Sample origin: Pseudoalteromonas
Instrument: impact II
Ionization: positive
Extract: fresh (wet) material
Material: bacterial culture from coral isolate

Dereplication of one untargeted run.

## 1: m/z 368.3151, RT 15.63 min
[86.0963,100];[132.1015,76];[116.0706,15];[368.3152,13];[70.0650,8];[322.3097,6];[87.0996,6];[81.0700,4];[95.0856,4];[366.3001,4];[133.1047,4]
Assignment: Lipid FA 16:1 amide of leucine (C22H41NO3, [M+H]+); chains and positions are not fixed. (p = 0.92).
Assigned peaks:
  368.3152: C22H42NO3+ (precursor)
  322.3097: C21H40NO+ loss of CH2O2
  132.1015: C6H14NO2+
  116.0706: C5H10NO2+
  95.0856: C7H11+
  86.0963: C5H12N+
  81.0700: C6H9+
  70.0650: C4H8N+

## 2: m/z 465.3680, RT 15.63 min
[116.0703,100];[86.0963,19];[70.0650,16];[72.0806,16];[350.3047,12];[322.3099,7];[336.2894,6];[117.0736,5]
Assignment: Ion C27H49N2O4+, likely [M+H]+ of C27H48N2O4; structure open. Likely class: Carboxylic acids and derivatives. (p = 0.93).
Assigned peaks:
  350.3047: C22H40NO2+
  336.2894: C21H38NO2+
  322.3099: C21H40NO+
  116.0703: C5H10NO2+
  86.0963: C5H12N+
  72.0806: C4H10N+
  70.0650: C4H8N+

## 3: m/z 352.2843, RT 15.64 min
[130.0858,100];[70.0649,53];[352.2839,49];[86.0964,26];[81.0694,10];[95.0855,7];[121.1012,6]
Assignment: The ion is C21H38NO3+. (p = 0.99).
Assigned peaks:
  352.2839: C21H38NO3+ (precursor)
  130.0858: C6H12NO2+
  121.1012: C9H13+
  95.0855: C7H11+
  86.0964: C5H12N+
  81.0694: C6H9+
  70.0649: C4H8N+

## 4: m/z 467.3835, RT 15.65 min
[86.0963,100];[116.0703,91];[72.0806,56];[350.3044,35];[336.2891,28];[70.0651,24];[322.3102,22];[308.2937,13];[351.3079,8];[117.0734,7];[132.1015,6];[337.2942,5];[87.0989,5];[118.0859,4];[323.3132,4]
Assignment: Ion C27H51N2O4+, likely [M+H]+ of C27H50N2O4; structure open. Likely class: Carboxylic acids and derivatives. (p = 0.97).
Assigned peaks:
  350.3044: C22H40NO2+
  336.2891: C21H38NO2+
  322.3102: C21H40NO+
  308.2937: C20H38NO+
  132.1015: C6H14NO2+
  118.0859: C5H12NO2+
  116.0703: C5H10NO2+
  86.0963: C5H12N+
  72.0806: C4H10N+
  70.0651: C4H8N+

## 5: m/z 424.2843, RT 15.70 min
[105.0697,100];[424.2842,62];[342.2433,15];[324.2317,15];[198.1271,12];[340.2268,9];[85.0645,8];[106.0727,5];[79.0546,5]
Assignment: The ion is C27H38NO3+. (p = 0.93).
Assigned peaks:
  424.2842: C27H38NO3+ (precursor)
  342.2433: C22H32NO2+ loss of C5H6O
  340.2268: C22H30NO2+ loss of C5H8O
  324.2317: C22H30NO+
  198.1271: C14H16N+
  105.0697: C8H9+
  85.0645: C5H9O+
  79.0546: C6H7+
